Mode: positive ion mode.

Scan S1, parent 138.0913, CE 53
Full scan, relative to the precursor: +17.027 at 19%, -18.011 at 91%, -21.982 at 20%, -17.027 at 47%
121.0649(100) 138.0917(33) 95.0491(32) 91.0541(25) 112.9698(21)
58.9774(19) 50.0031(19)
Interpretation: Fragments: 121.0649 C8H9O+, 95.0491 C6H7O+. Composition C8H12NO+; not identified further. Confidence 1.00. RT 29.1 min.
Structure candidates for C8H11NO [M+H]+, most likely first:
Tyramine, NCCc1ccc(O)cc1, p=0.16
Phenoxyethylamine, NCCOc1ccccc1, p=0.06
m-Tyramine, NCCc1cccc(O)c1, p=0.04
2-(2-aminoethyl)phenol, NCCc1ccccc1O, p=0.03
not listed, p=0.71

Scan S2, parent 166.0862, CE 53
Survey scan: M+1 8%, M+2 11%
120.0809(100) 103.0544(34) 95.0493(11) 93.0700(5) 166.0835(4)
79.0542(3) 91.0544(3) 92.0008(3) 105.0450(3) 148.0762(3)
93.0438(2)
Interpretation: Losses: CH2O2 (formic acid (or H2O + CO)) to 120.0809, C2H5NO2 (glycine) to 91.0544. Diagnostic: 120.0809 phenylalanine immonium, 91.0544 benzyl/tropylium. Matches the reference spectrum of Phenylalanine. Formula C9H11NO2, ion [M+H]+, structure C(c1ccccc1)C(N)C(=O)O. RT 29.1 min.

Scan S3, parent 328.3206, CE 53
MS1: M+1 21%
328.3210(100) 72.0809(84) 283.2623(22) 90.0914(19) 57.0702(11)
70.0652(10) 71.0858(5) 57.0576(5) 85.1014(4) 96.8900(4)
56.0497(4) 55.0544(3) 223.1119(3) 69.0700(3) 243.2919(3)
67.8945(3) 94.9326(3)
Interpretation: Fragment formulas: 90.0914 C4H12NO+, 72.0809 C4H10N+, 57.0702 C4H9+. Likely formula C20H41NO2 ([M+H]+, ion C20H42NO2+). Confidence 0.96. RT 29.1 min.
Structure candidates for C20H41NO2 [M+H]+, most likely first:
2-(dimethylamino)ethyl hexadecanoate, CCCCCCCCCCCCCCCC(=O)OCCN(C)C, p=0.16
1-(dimethylamino)ethyl hexadecanoate, CCCCCCCCCCCCCCCC(=O)OC(C)N(C)C, p=0.09
not listed, p=0.75

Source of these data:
Sample origin: Mus musculus
Acquired on: Thermo Q Exactive Orbitrap
Preparation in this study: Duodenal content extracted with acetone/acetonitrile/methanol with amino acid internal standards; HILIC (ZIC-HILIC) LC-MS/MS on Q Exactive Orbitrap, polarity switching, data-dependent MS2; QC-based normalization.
Dose: 3 µg per mouse
Time: 4 h after injection
Treatment: intracerebroventricular leptin
Material: duodenum intestinal content
Run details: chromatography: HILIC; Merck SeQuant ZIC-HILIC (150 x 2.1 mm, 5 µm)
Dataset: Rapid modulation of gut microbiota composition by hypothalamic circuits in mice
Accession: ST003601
